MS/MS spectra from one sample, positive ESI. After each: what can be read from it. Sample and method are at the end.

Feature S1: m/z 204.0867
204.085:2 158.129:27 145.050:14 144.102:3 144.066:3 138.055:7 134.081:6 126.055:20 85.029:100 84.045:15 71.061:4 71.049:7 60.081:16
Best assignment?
The ion is C8H14NO5+. Observed at 0.4 min.
Annotated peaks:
  204.085 precursor
  145.050 C6H9O4+
  138.055 C7H8NO2+
  134.081 C5H12NO3+
  126.055 C6H8NO2+
  85.029 C4H5O2+
  84.045 C4H6NO+
  71.049 C4H7O+
  60.081 C3H10N+

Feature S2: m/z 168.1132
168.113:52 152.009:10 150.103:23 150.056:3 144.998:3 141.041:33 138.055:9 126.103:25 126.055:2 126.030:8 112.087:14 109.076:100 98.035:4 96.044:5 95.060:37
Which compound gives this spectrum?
Ion C8H14N3O+, likely [M+H]+ of C8H13N3O; structure open. Observed at 0.4 min.
Annotated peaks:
  168.113 precursor
  150.103 C8H12N3+
  126.103 C6H12N3+
  112.087 C5H10N3+
  109.076 C6H9N2+
  96.044 C5H6NO+
  95.060 C5H7N2+
Structure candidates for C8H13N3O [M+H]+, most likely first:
  0.21 CC(=O)N(C)CCc1c[nH]cn1 (in silico)
  0.79 not listed

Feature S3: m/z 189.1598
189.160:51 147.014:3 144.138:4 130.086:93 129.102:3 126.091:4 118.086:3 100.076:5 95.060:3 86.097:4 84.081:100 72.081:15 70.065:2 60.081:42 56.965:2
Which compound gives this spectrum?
The ion is C9H21N2O2+. Observed at 0.4 min.
Annotated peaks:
  189.160 precursor
  144.138 C8H18NO+
  130.086 C6H12NO2+
  100.076 C5H10NO+
  84.081 C5H10N+
  72.081 C4H10N+
  60.081 C3H10N+

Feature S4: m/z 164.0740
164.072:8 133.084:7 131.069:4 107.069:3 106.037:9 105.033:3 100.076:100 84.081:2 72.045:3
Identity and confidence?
The ion is C6H14NO2S+. Observed at 0.4 min.
Annotated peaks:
  164.072 precursor
  100.076 C5H10NO+

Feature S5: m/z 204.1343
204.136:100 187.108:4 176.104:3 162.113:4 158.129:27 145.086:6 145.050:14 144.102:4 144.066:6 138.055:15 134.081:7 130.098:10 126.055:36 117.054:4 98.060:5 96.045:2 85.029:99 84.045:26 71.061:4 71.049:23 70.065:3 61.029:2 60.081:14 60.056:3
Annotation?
Not annotated. Observed at 0.4 min.

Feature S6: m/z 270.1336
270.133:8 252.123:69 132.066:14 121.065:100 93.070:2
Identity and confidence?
Ion C13H20NO5+, likely [M+H]+ of C13H19NO5; structure open. Observed at 0.4 min.
Annotated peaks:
  270.133 precursor
  252.123 C13H18NO4+
  132.066 C5H10NO3+
  121.065 C8H9O+

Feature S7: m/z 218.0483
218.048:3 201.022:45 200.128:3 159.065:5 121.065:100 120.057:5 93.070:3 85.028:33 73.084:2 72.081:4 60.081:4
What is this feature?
The ion is C8H12NO4S+. Likely class: Organic sulfuric acids and derivatives. Observed at 0.4 min.
Annotated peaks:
  218.048 precursor
  201.022 C8H9O4S+
  159.065 C7H11O4+
  121.065 C8H9O+
  85.028 C4H5O2+

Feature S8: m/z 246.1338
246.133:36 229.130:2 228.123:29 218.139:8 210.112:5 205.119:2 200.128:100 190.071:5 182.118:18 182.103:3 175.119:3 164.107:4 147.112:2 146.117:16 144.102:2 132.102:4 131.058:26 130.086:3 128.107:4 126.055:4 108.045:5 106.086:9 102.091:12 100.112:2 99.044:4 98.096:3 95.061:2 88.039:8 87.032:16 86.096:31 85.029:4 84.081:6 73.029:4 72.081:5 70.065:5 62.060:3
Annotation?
The ion is C11H20NO5+. Likely class: Carboxylic acids and derivatives. Observed at 0.4 min.
Annotated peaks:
  246.133 precursor
  228.123 C11H18NO4+
  218.139 C10H20NO4+
  210.112 C11H16NO3+
  200.128 C10H18NO3+
  190.071 C7H12NO5+
  182.118 C10H16NO2+
  146.117 C7H16NO2+
  132.102 C6H14NO2+
  126.055 C6H8NO2+
  108.045 C6H6NO+
  106.086 C4H12NO2+
  102.091 C5H12NO+
  88.039 C3H6NO2+
  86.096 C5H12N+
  85.029 C4H5O2+
  84.081 C5H10N+
  73.029 C3H5O2+
  72.081 C4H10N+
  70.065 C4H8N+

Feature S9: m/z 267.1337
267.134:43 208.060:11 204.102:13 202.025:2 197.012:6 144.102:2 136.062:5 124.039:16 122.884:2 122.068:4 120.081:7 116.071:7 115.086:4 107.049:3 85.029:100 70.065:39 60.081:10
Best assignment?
The ion is C13H19N2O4+. Observed at 0.4 min.
Annotated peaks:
  267.134 precursor
  208.060 C10H10NO4+
  204.102 C12H14NO2+
  124.039 C6H6NO2+
  120.081 C8H10N+
  116.071 C5H10NO2+
  115.086 C5H11N2O+
  85.029 C4H5O2+
  70.065 C4H8N+
  60.081 C3H10N+

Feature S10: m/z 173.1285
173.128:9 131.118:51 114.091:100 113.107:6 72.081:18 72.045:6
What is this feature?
Neutral formula C8H16N2O2 ([M+H]+); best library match N-(4-acetamidobutyl)acetamide, SMILES N(CCCCNC(C)=O)C(C)=O. (Carboxylic acids and derivatives). Observed at 0.4 min.
Annotated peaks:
  173.128 precursor
  131.118 C6H15N2O+
  114.091 C6H12NO+ from *CCCCNC(C)=O
  113.107 C6H13N2+
  72.081 C4H10N+
  72.045 C3H6NO+

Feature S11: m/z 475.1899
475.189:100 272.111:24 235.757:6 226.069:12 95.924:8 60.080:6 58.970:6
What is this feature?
Unassigned. Observed at 0.4 min.

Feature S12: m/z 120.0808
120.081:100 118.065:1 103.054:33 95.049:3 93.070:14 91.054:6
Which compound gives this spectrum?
The ion is C8H10N+. Observed at 0.5 min.
Annotated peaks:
  120.081 precursor
  103.054 C8H7+
  93.070 C7H9+
  91.054 C7H7+

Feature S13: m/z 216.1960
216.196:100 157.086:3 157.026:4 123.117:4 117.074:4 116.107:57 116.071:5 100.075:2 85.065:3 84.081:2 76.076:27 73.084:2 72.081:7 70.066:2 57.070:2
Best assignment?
Ion C12H26NO2+, likely [M+H]+ of C12H25NO2; structure open. Observed at 0.5 min.
Annotated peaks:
  216.196 precursor
  123.117 C9H15+
  116.107 C6H14NO+
  116.071 C5H10NO2+
  85.065 C5H9O+
  76.076 C3H10NO+
  72.081 C4H10N+
Structure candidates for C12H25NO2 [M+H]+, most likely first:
  0.30 1-(2-hydroxypropyl)-2,2,6,6-tetramethylpiperidin-4-ol, CC(O)CN1C(C)(C)CC(O)CC1(C)C
  0.08 1-(3-hydroxypropyl)-2,2,6,6-tetramethylpiperidin-4-ol, CC1(C)CC(O)CC(C)(C)N1CCCO (in silico)
  0.04 1-(2-methoxyethyl)-2,2,6,6-tetramethylpiperidin-4-ol, COCCN1C(C)(C)CC(O)CC1(C)C
  0.58 not listed

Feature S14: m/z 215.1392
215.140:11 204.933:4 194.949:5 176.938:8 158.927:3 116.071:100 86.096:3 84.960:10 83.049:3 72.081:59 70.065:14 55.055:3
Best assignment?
Ion C10H19N2O3+, likely [M+H]+ of C10H18N2O3; structure open. Likely class: Carboxylic acids and derivatives. Observed at 0.5 min.
Annotated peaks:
  215.140 precursor
  116.071 C5H10NO2+
  72.081 C4H10N+
  70.065 C4H8N+
Structure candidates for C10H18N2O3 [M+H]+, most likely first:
  0.13 Valylproline, CC(C)C(N)C(=O)N1CCCC1C(=O)O
  0.05 1-[(2S)-2-aminopentanoyl]pyrrolidine-2-carboxylic acid, CCCC(N)C(=O)N1CCCC1C(=O)O (in silico)
  0.82 not listed

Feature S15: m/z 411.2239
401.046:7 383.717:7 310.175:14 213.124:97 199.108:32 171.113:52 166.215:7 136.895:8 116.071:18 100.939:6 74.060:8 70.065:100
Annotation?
Ion C19H31N4O6+, likely [M+H]+ of C19H30N4O6; structure open. Likely class: Polypeptides. Observed at 0.5 min.
Annotated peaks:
  310.175 C15H24N3O4+
  213.124 C10H17N2O3+
  199.108 C9H15N2O3+
  171.113 C8H15N2O2+
  116.071 C5H10NO2+
  74.060 C3H8NO+
  70.065 C4H8N+
Structure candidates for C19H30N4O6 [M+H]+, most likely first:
  0.22 CC(O)C(N)C(=O)N1CCCC1C(=O)N1CCCC1C(=O)N1CCCC1C(=O)O (in silico)
  0.78 not listed

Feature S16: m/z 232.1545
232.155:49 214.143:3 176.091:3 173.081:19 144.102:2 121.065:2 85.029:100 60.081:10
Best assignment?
[M]+ of CAR 4:0, C11H22NO4; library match, given at the level the spectrum supports. Belongs to acylcarnitine. Observed at 0.5 min.
Annotated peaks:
  232.155 precursor
  173.081 C8H13O4+
  144.102 C7H14NO2+
  85.029 C4H5O2+
  60.081 C3H10N+

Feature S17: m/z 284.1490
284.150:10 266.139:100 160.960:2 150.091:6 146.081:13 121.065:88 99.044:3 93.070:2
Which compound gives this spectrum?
Ion C14H22NO5+, likely [M+H]+ of C14H21NO5; structure open. Observed at 0.5 min.
Annotated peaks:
  284.150 precursor
  266.139 C14H20NO4+
  150.091 C9H12NO+
  146.081 C6H12NO3+
  121.065 C8H9O+

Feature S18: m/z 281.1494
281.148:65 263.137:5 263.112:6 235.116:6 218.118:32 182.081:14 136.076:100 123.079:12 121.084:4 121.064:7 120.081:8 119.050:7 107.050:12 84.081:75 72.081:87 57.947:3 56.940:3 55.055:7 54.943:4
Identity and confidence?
Not annotated. Observed at 0.5 min.

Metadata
Source given for the study: environmental samples
Instrument: Q Exactive
Preparation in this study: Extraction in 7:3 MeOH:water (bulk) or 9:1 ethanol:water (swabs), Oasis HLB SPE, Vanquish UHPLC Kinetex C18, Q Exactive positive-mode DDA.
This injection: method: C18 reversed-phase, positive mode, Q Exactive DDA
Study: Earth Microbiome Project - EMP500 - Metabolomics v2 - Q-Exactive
